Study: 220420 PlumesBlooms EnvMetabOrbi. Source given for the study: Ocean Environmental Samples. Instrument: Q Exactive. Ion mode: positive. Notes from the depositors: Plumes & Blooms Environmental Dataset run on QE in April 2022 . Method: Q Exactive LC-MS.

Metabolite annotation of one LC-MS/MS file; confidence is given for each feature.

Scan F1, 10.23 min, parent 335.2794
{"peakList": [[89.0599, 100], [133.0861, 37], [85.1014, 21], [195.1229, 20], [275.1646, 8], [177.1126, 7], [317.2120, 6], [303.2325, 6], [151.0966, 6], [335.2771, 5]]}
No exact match. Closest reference: Tetraethyleneglycol monobutyl ether, CCCCOCCOCCOCCOCCO ([M+H]+ 251.1853), shifted by +84.0939 (+C6H12). That gives C18H38O5 ([M+H]+). The scaffold is a hypothesis.
Fragment ions: 151.0966: C6H15O4+; 195.1229: C8H19O5+; 335.2771: C18H39O5+ (precursor)

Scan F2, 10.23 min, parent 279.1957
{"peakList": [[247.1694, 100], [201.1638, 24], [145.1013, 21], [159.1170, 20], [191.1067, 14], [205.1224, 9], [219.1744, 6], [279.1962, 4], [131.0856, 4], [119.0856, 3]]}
Ion formula C17H27O3+; adduct and structure open.
Fragment ions: 145.1013: C11H13+; 159.1170: C12H15+; 191.1067: C12H15O2+ (loss of C5H12O); 201.1638: C15H21+ (loss of C2H6O3); 205.1224: C13H17O2+ (loss of C4H10O); 219.1744: C15H23O+ (loss of C2H4O2); 247.1694: C16H23O2+ (loss of CH4O); 279.1962: C17H27O3+ (precursor)

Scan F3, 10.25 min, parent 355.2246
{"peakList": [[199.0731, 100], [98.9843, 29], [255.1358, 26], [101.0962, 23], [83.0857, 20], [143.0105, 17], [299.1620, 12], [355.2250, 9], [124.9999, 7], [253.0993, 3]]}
C16H36O6P+; most likely C16H35O6P as [M+H]+. No structure assigned. Likely class: Organic phosphoric acids and derivatives.
Fragment ions: 83.0857: C6H11+; 98.9843: H4O4P+; 101.0962: C6H13O+; 124.9999: C2H6O4P+; 143.0105: C2H8O5P+; 199.0731: C6H16O5P+; 255.1358: C10H24O5P+; 299.1620: C12H28O6P+ (loss of C4H8); 355.2250: C16H36O6P+ (precursor)
Candidates for C16H35O6P [M+H]+, with the chance of each: 0.22 CCCCOCCOP(=O)(OCCCC)OCCOCCCC (in silico); 0.78 something else

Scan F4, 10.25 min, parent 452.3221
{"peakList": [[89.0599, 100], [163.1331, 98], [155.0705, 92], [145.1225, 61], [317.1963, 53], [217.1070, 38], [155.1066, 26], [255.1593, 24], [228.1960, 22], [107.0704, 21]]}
Ion formula C22H46NO8+; adduct and structure open.
Fragment ions: 89.0599: C4H9O2+; 107.0704: C4H11O3+; 145.1225: C8H17O2+; 155.0705: C8H11O3+; 155.1066: C9H15O2+; 163.1331: C8H19O3+; 217.1070: C10H17O5+; 228.1960: C13H26NO2+

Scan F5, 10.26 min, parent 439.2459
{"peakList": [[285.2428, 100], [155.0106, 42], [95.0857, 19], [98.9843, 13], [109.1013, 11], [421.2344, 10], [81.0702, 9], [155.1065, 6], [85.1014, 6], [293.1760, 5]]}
Ion formula C20H40O8P+; adduct and structure open. Likely class: Glycerophospholipids.
Fragment ions: 81.0702: C6H9+; 85.1014: C6H13+; 95.0857: C7H11+; 98.9843: H4O4P+; 109.1013: C8H13+; 155.0106: C3H8O5P+; 155.1065: C9H15O2+; 285.2428: C17H33O3+; 293.1760: C17H25O4+; 421.2344: C20H38O7P+ (loss of H2O)

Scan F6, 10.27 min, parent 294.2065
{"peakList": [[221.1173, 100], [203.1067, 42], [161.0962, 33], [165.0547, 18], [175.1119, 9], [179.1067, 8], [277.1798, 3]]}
Ion formula C17H28NO3+; adduct and structure open. Likely class: Benzene and substituted derivatives.
Fragment ions: 161.0962: C11H13O+; 165.0547: C9H9O3+; 175.1119: C12H15O+; 179.1067: C11H15O2+; 221.1173: C13H17O3+ (loss of C4H11N)

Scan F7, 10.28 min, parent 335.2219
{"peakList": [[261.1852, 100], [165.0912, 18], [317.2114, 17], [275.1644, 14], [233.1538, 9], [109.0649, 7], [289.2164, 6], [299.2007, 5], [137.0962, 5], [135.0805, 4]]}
Ion formula C20H31O4+; adduct and structure open.
Fragment ions: 109.0649: C7H9O+; 137.0962: C9H13O+; 165.0912: C10H13O2+; 233.1538: C15H21O2+; 261.1852: C17H25O2+ (loss of C3H6O2); 275.1644: C17H23O3+ (loss of C3H8O); 289.2164: C19H29O2+ (loss of CH2O2); 299.2007: C20H27O2+ (loss of 2 H2O); 317.2114: C20H29O3+ (loss of H2O)

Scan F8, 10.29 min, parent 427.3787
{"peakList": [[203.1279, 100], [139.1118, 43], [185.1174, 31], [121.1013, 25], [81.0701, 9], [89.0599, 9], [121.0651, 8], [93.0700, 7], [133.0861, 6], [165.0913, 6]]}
C26H51O4+; most likely C26H50O4 as [M+H]+. No structure assigned. Likely class: Fatty Acyls.
Fragment ions: 81.0701: C6H9+; 93.0700: C7H9+; 121.0651: C8H9O+; 121.1013: C9H13+; 139.1118: C9H15O+; 165.0913: C10H13O2+; 185.1174: C10H17O3+; 203.1279: C10H19O4+
Candidates for C26H50O4 [M+H]+, with the chance of each: 0.23 bis (2ethylhexyl) sebacate, CCCCC(CC)COC(=O)CCCCCCCCC(=O)OCC(CC)CCCC; 0.09 Dioctyl sebacate, CCCCCCCCOC(=O)CCCCCCCCC(=O)OCCCCCCCC; 0.05 10-O-(2-ethylhexyl) 1-O-octyl decanedioate, CCCCCCCCOC(=O)CCCCCCCCC(=O)OCC(CC)CCCC; 0.04 bis(6-methylheptyl) decanedioate, CC(C)CCCCCOC(=O)CCCCCCCCC(=O)OCCCCCC(C)C; 0.59 something else

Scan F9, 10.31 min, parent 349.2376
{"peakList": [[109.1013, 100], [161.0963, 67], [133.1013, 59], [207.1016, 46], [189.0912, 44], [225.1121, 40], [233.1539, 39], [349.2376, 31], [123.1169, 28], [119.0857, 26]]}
Ion formula C21H33O4+; adduct and structure open.
Fragment ions: 109.1013: C8H13+; 119.0857: C9H11+; 123.1169: C9H15+; 133.1013: C10H13+; 161.0963: C11H13O+; 189.0912: C12H13O2+; 207.1016: C12H15O3+; 225.1121: C12H17O4+; 233.1539: C15H21O2+; 349.2376: C21H33O4+ (precursor)

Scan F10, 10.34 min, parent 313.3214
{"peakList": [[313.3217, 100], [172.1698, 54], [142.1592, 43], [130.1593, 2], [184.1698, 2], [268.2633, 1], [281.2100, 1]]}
C19H41N2O+; most likely C19H40N2O as [M+H]+. No structure assigned. Likely class: Carboxylic acids and derivatives.
Fragment ions: 142.1592: C9H20N+; 172.1698: C10H22NO+; 313.3217: C19H41N2O+ (precursor)
Candidates for C19H40N2O [M+H]+, with the chance of each: 0.10 CCCCCCCCNCCC(=O)NCCCCCCCC (in silico); 0.90 something else

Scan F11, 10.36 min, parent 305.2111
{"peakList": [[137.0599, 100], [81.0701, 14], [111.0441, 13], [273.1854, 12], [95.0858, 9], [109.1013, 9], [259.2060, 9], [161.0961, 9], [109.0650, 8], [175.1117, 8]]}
Ion formula C19H29O3+; adduct and structure open.
Fragment ions: 81.0701: C6H9+; 95.0858: C7H11+; 109.0650: C7H9O+; 109.1013: C8H13+; 111.0441: C6H7O2+; 137.0599: C8H9O2+; 161.0961: C11H13O+; 175.1117: C12H15O+; 259.2060: C18H27O+ (loss of CH2O2); 273.1854: C18H25O2+ (loss of CH4O)

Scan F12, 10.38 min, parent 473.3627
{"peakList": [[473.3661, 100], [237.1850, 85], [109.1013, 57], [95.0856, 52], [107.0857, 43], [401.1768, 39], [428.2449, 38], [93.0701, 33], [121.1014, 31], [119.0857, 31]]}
Ion formula C30H49O4+; adduct and structure open.
Fragment ions: 93.0701: C7H9+; 95.0856: C7H11+; 107.0857: C8H11+; 109.1013: C8H13+; 119.0857: C9H11+; 121.1014: C9H13+; 237.1850: C15H25O2+; 473.3661: C30H49O4+ (precursor)

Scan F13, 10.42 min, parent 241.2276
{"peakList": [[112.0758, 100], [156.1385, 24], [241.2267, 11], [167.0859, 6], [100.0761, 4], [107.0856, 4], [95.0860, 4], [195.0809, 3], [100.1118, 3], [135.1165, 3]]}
Ion formula C14H29N2O+; adduct and structure open.
Fragment ions: 100.0761: C5H10NO+; 112.0758: C6H10NO+; 156.1385: C9H18NO+ (loss of C5H11N); 241.2267: C14H29N2O+ (precursor)
Candidates for C14H28N2O [M+H]+, with the chance of each: 0.30 N,N-dibutylpiperidine-1-carboxamide, CCCCN(CCCC)C(=O)N1CCCCC1; 0.70 something else

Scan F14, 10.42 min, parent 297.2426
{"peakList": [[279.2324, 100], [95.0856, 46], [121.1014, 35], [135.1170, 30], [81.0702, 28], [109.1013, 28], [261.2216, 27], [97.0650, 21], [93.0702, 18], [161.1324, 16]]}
Ion formula C18H33O3+; adduct and structure open.
Fragment ions: 81.0702: C6H9+; 93.0702: C7H9+; 95.0856: C7H11+; 97.0650: C6H9O+; 109.1013: C8H13+; 121.1014: C9H13+; 135.1170: C10H15+; 161.1324: C12H17+; 261.2216: C18H29O+ (loss of 2 H2O); 279.2324: C18H31O2+ (loss of H2O)

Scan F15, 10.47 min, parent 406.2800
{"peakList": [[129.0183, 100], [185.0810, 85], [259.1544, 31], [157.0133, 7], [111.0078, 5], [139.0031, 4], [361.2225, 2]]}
C20H40NO7+; most likely C20H36O7 as [M+NH4]+. No structure assigned. Likely class: Carboxylic acids and derivatives.
Fragment ions: 111.0078: C5H3O3+; 129.0183: C5H5O4+; 157.0133: C6H5O5+; 185.0810: C9H13O4+; 259.1544: C13H23O5+
Candidates for C20H36O7 [M+NH4]+, with the chance of each: 0.28 CCCCCCOC(=O)C(O)(CC(=O)OCCCC)CC(=O)OCCCC; 0.15 CCCCCCOC(=O)CC(O)(CC(=O)OCCCC)C(=O)OCCCC (in silico); 0.04 tributyl 2-ethoxypropane-1,2,3-tricarboxylate, CCCCOC(=O)CC(CC(=O)OCCCC)(OCC)C(=O)OCCCC; 0.53 something else

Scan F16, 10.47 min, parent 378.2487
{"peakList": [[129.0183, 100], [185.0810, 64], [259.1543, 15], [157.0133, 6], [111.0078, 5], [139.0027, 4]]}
Neutral formula C18H32O7 ([M+NH4]+); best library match Tributyl citrate, SMILES CCCCOC(=O)CC(O)(CC(=O)OCCCC)C(=O)OCCCC. Class: Organic acids and derivatives / Carboxylic acids and derivatives.
Fragment ions: 111.0078: C5H3O3+; 129.0183: C5H5O4+; 157.0133: C6H5O5+; 185.0810: C9H13O4+; 259.1543: C13H23O5+

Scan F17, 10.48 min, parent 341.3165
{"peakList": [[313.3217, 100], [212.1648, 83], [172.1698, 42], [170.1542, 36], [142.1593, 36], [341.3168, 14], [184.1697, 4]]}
Ion formula C20H41N2O2+; adduct and structure open.
Fragment ions: 142.1593: C9H20N+; 170.1542: C10H20NO+; 172.1698: C10H22NO+; 184.1697: C11H22NO+; 212.1648: C12H22NO2+; 313.3217: C19H41N2O+ (loss of CO); 341.3168: C20H41N2O2+ (precursor)

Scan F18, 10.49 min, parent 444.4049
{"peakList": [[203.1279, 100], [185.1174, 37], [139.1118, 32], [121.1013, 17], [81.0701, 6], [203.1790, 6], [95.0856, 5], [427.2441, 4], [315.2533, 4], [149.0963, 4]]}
C26H54NO4+; most likely C26H50O4 as [M+NH4]+. No structure assigned. Likely class: Fatty Acyls.
Fragment ions: 81.0701: C6H9+; 95.0856: C7H11+; 121.1013: C9H13+; 139.1118: C9H15O+; 185.1174: C10H17O3+; 203.1279: C10H19O4+; 203.1790: C15H23+
Candidates for C26H50O4 [M+NH4]+, with the chance of each: 0.27 Dioctyl sebacate, CCCCCCCCOC(=O)CCCCCCCCC(=O)OCCCCCCCC; 0.06 dioctan-3-yl decanedioate, CCCCCC(CC)OC(=O)CCCCCCCCC(=O)OC(CC)CCCCC; 0.05 10-O-octan-3-yl 1-O-octyl decanedioate, CCCCCCCCOC(=O)CCCCCCCCC(=O)OC(CC)CCCCC; 0.05 bis (2ethylhexyl) sebacate, CCCCC(CC)COC(=O)CCCCCCCCC(=O)OCC(CC)CCCC; 0.04 dioctan-2-yl decanedioate, CCCCCCC(C)OC(=O)CCCCCCCCC(=O)OC(C)CCCCCC; 0.53 something else

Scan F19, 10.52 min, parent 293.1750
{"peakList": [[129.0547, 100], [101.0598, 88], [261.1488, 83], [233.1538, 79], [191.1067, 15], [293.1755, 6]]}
C17H25O4+; most likely C17H24O4 as [M+H]+. No structure assigned.
Fragment ions: 101.0598: C5H9O2+; 129.0547: C6H9O3+; 191.1067: C12H15O2+; 233.1538: C15H21O2+ (loss of C2H4O2); 261.1488: C16H21O3+ (loss of CH4O); 293.1755: C17H25O4+ (precursor)
Candidates for C17H24O4 [M+H]+, with the chance of each: 0.11 COC(=O)CCCC(=O)c1cc(C(C)C)c(OC)cc1C; 0.06 methyl 5-(4-ethoxy-2,3,6-trimethylphenyl)-5-oxopentanoate, CCOc1cc(C)c(C(=O)CCCC(=O)OC)c(C)c1C; 0.83 something else

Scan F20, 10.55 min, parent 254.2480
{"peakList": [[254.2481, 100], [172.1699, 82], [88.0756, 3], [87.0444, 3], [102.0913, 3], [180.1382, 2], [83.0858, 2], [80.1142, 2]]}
Ion formula C16H32NO+; adduct and structure open.
Fragment ions: 88.0756: C4H10NO+; 172.1699: C10H22NO+ (loss of C6H10); 254.2481: C16H32NO+ (precursor)

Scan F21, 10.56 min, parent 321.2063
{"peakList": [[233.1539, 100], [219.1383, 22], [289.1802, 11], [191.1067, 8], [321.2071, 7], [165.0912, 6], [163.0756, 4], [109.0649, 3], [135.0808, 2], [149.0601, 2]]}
Ion formula C19H29O4+; adduct and structure open.
Fragment ions: 163.0756: C10H11O2+; 165.0912: C10H13O2+; 191.1067: C12H15O2+; 219.1383: C14H19O2+; 233.1539: C15H21O2+ (loss of C4H8O2); 289.1802: C18H25O3+ (loss of CH4O); 321.2071: C19H29O4+ (precursor)

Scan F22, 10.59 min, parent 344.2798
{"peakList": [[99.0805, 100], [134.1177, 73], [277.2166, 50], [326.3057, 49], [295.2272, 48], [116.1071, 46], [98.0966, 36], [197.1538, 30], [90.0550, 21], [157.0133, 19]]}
Ion formula C19H38NO4+; adduct and structure open.
Fragment ions: 99.0805: C6H11O+; 197.1538: C12H21O2+; 277.2166: C18H29O2+ (loss of CH9NO2); 295.2272: C18H31O3+ (loss of CH7NO)

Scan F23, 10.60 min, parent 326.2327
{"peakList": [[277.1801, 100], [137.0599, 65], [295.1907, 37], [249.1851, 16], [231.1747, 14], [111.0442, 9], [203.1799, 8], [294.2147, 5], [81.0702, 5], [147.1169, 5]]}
Ion formula C18H32NO4+; adduct and structure open.
Fragment ions: 81.0702: C6H9+; 111.0442: C6H7O2+; 137.0599: C8H9O2+; 147.1169: C11H15+; 203.1799: C15H23+; 231.1747: C16H23O+ (loss of C2H9NO3); 249.1851: C16H25O2+ (loss of C2H7NO2); 277.1801: C17H25O3+ (loss of CH7NO); 295.1907: C17H27O4+ (loss of CH5N)

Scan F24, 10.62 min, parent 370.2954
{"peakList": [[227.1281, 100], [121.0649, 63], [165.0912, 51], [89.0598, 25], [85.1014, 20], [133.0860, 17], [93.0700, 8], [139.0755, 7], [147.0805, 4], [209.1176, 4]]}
C21H40NO4+; most likely C21H36O4 as [M+NH4]+. No structure assigned. Likely class: Phenol ethers.
Fragment ions: 85.1014: C6H13+; 93.0700: C7H9+; 121.0649: C8H9O+; 139.0755: C8H11O2+; 147.0805: C10H11O+; 165.0912: C10H13O2+; 227.1281: C12H19O4+
Candidates for C21H36O4 [M+NH4]+, with the chance of each: 0.29 CCCCCCC(C)(C)c1ccc(OCCOCCOCCO)cc1; 0.71 something else

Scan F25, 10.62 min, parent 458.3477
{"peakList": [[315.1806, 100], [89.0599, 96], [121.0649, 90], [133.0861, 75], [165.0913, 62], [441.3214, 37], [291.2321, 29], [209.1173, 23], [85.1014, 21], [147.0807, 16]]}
Ion formula C25H48NO6+; adduct and structure open. Likely class: Benzene and substituted derivatives.
Fragment ions: 85.1014: C6H13+; 121.0649: C8H9O+; 147.0807: C10H11O+; 165.0913: C10H13O2+; 209.1173: C12H17O3+; 315.1806: C16H27O6+; 441.3214: C25H45O6+ (loss of NH3)

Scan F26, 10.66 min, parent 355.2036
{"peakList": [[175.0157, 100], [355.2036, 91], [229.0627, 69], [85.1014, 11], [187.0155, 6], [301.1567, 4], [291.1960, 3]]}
C19H32O4P+; most likely C19H31O4P as [M+H]+. No structure assigned. Likely class: Organic phosphoric acids and derivatives.
Fragment ions: 85.1014: C6H13+; 175.0157: C6H8O4P+; 187.0155: C7H8O4P+; 229.0627: C10H14O4P+; 301.1567: C15H26O4P+ (loss of C4H6); 355.2036: C19H32O4P+ (precursor)

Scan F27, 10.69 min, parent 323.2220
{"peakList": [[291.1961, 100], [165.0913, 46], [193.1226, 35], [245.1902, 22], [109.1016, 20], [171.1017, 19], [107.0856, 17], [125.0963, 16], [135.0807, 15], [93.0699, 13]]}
C19H31O4+; most likely C19H30O4 as [M+H]+. No structure assigned.
Fragment ions: 93.0699: C7H9+; 107.0856: C8H11+; 109.1016: C8H13+; 125.0963: C8H13O+; 135.0807: C9H11O+; 165.0913: C10H13O2+; 171.1017: C9H15O3+; 193.1226: C12H17O2+; 245.1902: C17H25O+ (loss of C2H6O3); 291.1961: C18H27O3+ (loss of CH4O)

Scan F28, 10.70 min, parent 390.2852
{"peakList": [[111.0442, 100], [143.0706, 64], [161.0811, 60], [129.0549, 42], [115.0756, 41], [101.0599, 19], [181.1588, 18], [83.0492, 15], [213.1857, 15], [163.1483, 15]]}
C20H40NO6+; most likely C20H36O6 as [M+NH4]+. No structure assigned. Likely class: Fatty Acyls.
Fragment ions: 83.0492: C5H7O+; 101.0599: C5H9O2+; 111.0442: C6H7O2+; 115.0756: C6H11O2+; 129.0549: C6H9O3+; 143.0706: C7H11O3+; 161.0811: C7H13O4+; 163.1483: C12H19+; 181.1588: C12H21O+; 213.1857: C13H25O2+

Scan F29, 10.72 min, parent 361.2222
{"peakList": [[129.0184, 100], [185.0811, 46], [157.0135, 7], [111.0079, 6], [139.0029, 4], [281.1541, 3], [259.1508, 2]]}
C18H32O7, seen as [M+H]+. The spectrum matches Tributyl citrate, CCCCOC(=O)CC(O)(CC(=O)OCCCC)C(=O)OCCCC (MSI level 2). Belongs to Organic acids and derivatives / Carboxylic acids and derivatives.
Fragment ions: 111.0079: C5H3O3+; 129.0184: C5H5O4+; 157.0135: C6H5O5+; 185.0811: C9H13O4+

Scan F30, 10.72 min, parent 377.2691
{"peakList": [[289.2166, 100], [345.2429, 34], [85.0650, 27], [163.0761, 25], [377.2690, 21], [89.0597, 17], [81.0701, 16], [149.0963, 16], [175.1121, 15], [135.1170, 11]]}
C23H37O4+; most likely C23H36O4 as [M+H]+. No structure assigned.
Fragment ions: 81.0701: C6H9+; 85.0650: C5H9O+; 135.1170: C10H15+; 149.0963: C10H13O+; 163.0761: C10H11O2+; 175.1121: C12H15O+; 289.2166: C19H29O2+ (loss of C4H8O2); 345.2429: C22H33O3+ (loss of CH4O); 377.2690: C23H37O4+ (precursor)

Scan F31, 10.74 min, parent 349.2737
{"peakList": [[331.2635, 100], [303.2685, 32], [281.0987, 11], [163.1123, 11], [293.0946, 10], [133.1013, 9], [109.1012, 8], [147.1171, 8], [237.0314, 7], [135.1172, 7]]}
Ion formula C22H37O3+; adduct and structure open.
Fragment ions: 109.1012: C8H13+; 133.1013: C10H13+; 135.1172: C10H15+; 147.1171: C11H15+; 163.1123: C11H15O+; 303.2685: C21H35O+ (loss of CH2O2); 331.2635: C22H35O2+ (loss of H2O)
Candidates for C22H36O3 [M+H]+, with the chance of each: 0.06 CC=Cc1oc(CCCCCCCCCCCCC(=O)O)c(C)c1C (in silico); 0.06 CCCC=Cc1oc(CCCCCCCCCCC(=O)O)c(C)c1C; 0.88 something else

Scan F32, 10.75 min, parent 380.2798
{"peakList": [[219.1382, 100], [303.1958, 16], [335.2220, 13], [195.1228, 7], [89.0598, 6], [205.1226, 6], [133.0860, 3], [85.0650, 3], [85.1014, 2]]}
Ion formula C22H38NO4+; adduct and structure open.
Fragment ions: 205.1226: C13H17O2+; 219.1382: C14H19O2+; 303.1958: C19H27O3+ (loss of C3H11NO); 335.2220: C20H31O4+ (loss of C2H7N)

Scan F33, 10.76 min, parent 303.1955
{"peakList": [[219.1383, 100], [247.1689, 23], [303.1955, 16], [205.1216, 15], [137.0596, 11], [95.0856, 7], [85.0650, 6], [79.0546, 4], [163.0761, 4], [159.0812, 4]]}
Ion formula C19H27O3+; adduct and structure open.
Fragment ions: 79.0546: C6H7+; 85.0650: C5H9O+; 95.0856: C7H11+; 137.0596: C8H9O2+; 159.0812: C11H11O+; 163.0761: C10H11O2+; 219.1383: C14H19O2+ (loss of C5H8O); 247.1689: C16H23O2+ (loss of C3H4O); 303.1955: C19H27O3+ (precursor)

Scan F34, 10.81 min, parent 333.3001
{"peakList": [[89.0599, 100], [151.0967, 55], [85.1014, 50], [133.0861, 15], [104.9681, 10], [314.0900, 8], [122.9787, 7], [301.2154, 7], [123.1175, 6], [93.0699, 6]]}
C19H41O4+; most likely C19H40O4 as [M+H]+. No structure assigned. Likely class: Organooxygen compounds.
Fragment ions: 85.1014: C6H13+; 93.0699: C7H9+; 123.1175: C9H15+; 151.0967: C6H15O4+
Candidates for C19H40O4 [M+H]+, with the chance of each: 0.46 2-[2-(2-tridecoxyethoxy)ethoxy]ethanol, CCCCCCCCCCCCCOCCOCCOCCO; 0.54 something else

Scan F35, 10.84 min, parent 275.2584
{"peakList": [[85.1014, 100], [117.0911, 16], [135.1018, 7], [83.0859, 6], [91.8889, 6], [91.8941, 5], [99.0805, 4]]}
C16H35O3+; most likely C16H34O3 as [M+H]+. No structure assigned. Likely class: Organooxygen compounds.
Fragment ions: 83.0859: C6H11+; 85.1014: C6H13+; 99.0805: C6H11O+; 117.0911: C6H13O2+; 135.1018: C6H15O3+

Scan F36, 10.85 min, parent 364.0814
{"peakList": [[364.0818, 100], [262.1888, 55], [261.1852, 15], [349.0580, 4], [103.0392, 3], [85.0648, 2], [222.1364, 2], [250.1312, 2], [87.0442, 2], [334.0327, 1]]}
No annotation.

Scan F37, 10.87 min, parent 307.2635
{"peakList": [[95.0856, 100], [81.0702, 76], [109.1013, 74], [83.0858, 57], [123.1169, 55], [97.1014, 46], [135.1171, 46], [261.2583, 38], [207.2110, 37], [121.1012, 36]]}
C20H35O2+; most likely C20H34O2 as [M+H]+. No structure assigned.
Fragment ions: 81.0702: C6H9+; 83.0858: C6H11+; 95.0856: C7H11+; 97.1014: C7H13+; 109.1013: C8H13+; 121.1012: C9H13+; 123.1169: C9H15+; 135.1171: C10H15+; 207.2110: C15H27+; 261.2583: C19H33+ (loss of CH2O2)

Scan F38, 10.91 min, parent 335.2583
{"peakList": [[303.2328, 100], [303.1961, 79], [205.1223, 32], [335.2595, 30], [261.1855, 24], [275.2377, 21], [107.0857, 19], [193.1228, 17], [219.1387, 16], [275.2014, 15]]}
Ion formula C21H35O3+; adduct and structure open.
Fragment ions: 107.0857: C8H11+; 193.1228: C12H17O2+; 205.1223: C13H17O2+; 219.1387: C14H19O2+; 261.1855: C17H25O2+ (loss of C4H10O); 275.2014: C18H27O2+ (loss of C3H8O); 275.2377: C19H31O+ (loss of C2H4O2); 303.2328: C20H31O2+ (loss of CH4O); 335.2595: C21H35O3+ (precursor)
